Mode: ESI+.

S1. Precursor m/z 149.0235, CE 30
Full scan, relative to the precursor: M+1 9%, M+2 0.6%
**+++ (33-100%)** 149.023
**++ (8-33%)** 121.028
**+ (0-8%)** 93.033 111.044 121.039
The ion is C8H5O3+. Retention time: 690 s.
Peaks: 149.023 = precursor; 121.028 = C7H5O2+ (loss of CO); 93.033 = C6H5O+ (loss of C2O2)

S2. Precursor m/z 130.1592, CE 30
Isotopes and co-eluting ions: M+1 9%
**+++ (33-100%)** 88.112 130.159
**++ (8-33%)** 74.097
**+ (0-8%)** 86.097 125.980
The ion is C8H20N+. Class: Organonitrogen compounds. Retention time: 690 s.
Peaks: 130.159 = precursor; 88.112 = C5H14N+ (loss of C3H6); 74.097 = C4H12N+ (loss of C4H8)

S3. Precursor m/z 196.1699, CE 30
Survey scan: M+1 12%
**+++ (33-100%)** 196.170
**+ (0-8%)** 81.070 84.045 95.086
The ion is C12H22NO+. Retention time: 690 s.
Peaks: 196.170 = precursor; 95.086 = C7H11+; 84.045 = C4H6NO+; 81.070 = C6H9+

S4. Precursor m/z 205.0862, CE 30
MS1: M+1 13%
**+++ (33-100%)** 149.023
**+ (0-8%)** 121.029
The ion is C12H13O3+. Retention time: 690 s.
Peaks: 149.023 = C8H5O3+ (loss of C4H8)

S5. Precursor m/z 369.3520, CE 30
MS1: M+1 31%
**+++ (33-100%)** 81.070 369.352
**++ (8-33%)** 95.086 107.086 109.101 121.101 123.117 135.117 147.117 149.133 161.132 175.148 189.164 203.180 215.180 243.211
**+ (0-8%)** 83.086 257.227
The ion is C27H45+. Class: Steroids and steroid derivatives. Retention time: 692 s.
Peaks: 369.352 = precursor; 257.227 = C19H29+; 243.211 = C18H27+; 215.180 = C16H23+; 203.180 = C15H23+; 189.164 = C14H21+; 175.148 = C13H19+; 161.132 = C12H17+; 149.133 = C11H17+; 147.117 = C11H15+; 135.117 = C10H15+; 123.117 = C9H15+; 121.101 = C9H13+; 109.101 = C8H13+; 107.086 = C8H11+; 95.086 = C7H11+; 83.086 = C6H11+; 81.070 = C6H9+

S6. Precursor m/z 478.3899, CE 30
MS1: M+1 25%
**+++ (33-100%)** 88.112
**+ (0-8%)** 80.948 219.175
The ion is C29H52NO4+. Class: Steroids and steroid derivatives. Retention time: 692 s.
Peaks: 88.112 = C5H14N+

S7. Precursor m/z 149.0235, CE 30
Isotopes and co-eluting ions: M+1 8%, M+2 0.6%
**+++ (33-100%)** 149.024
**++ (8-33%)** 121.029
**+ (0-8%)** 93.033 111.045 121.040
The ion is C8H5O3+. Retention time: 693 s.
Peaks: 149.024 = precursor; 121.029 = C7H5O2+ (loss of CO); 93.033 = C6H5O+ (loss of C2O2)

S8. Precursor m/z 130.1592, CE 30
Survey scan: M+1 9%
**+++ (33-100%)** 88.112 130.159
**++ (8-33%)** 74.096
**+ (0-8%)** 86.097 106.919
The ion is C8H20N+. Retention time: 693 s.
Peaks: 130.159 = precursor; 88.112 = C5H14N+ (loss of C3H6); 74.096 = C4H12N+ (loss of C4H8)

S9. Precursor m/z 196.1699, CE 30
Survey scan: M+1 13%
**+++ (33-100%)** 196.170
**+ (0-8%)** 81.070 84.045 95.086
The ion is C12H22NO+. Retention time: 693 s.
Peaks: 196.170 = precursor; 95.086 = C7H11+; 84.045 = C4H6NO+; 81.070 = C6H9+

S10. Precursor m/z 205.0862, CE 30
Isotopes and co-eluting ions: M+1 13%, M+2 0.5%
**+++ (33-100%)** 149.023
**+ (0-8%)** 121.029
The ion is C12H13O3+. Retention time: 693 s.
Peaks: 149.023 = C8H5O3+ (loss of C4H8)

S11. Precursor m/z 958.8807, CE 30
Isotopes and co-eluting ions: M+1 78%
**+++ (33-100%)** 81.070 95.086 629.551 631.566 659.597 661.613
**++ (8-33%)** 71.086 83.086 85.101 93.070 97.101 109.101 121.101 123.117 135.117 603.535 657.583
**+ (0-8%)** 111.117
Level 3: TG 58:3 | C61H112O6 | [M+NH4]+. Retention time: 693 s.
Peaks: 661.613 = C43H81O4+; 659.597 = C43H79O4+; 657.583 = C43H77O4+; 631.566 = C41H75O4+; 629.551 = C41H73O4+; 603.535 = C39H71O4+; 135.117 = C10H15+; 123.117 = C9H15+; 121.101 = C9H13+; 111.117 = C8H15+; 109.101 = C8H13+; 97.101 = C7H13+; 95.086 = C7H11+; 93.070 = C7H9+; 85.101 = C6H13+; 83.086 = C6H11+; 81.070 = C6H9+; 71.086 = C5H11+

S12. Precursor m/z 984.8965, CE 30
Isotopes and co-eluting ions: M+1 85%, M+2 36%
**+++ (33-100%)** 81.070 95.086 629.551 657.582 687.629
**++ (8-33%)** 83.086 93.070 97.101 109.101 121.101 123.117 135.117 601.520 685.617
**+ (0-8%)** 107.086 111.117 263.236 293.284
Lipid: TG 60:4 (C63H114O6, [M+NH4]+). Retention time: 694 s.
Peaks: 687.629 = C45H83O4+; 657.582 = C43H77O4+; 629.551 = C41H73O4+; 601.520 = C39H69O4+; 293.284 = C20H37O+; 263.236 = C18H31O+; 135.117 = C10H15+; 123.117 = C9H15+; 121.101 = C9H13+; 111.117 = C8H15+; 109.101 = C8H13+; 107.086 = C8H11+; 97.101 = C7H13+; 95.086 = C7H11+; 93.070 = C7H9+; 83.086 = C6H11+; 81.070 = C6H9+

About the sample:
Species: Arabidopsis thaliana
Mass spectrometer: Thermo Q Exactive HF hybrid Orbitrap
Sample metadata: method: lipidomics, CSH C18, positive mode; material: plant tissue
Dataset: Arabidopsis Nit1 knockout metabolomics
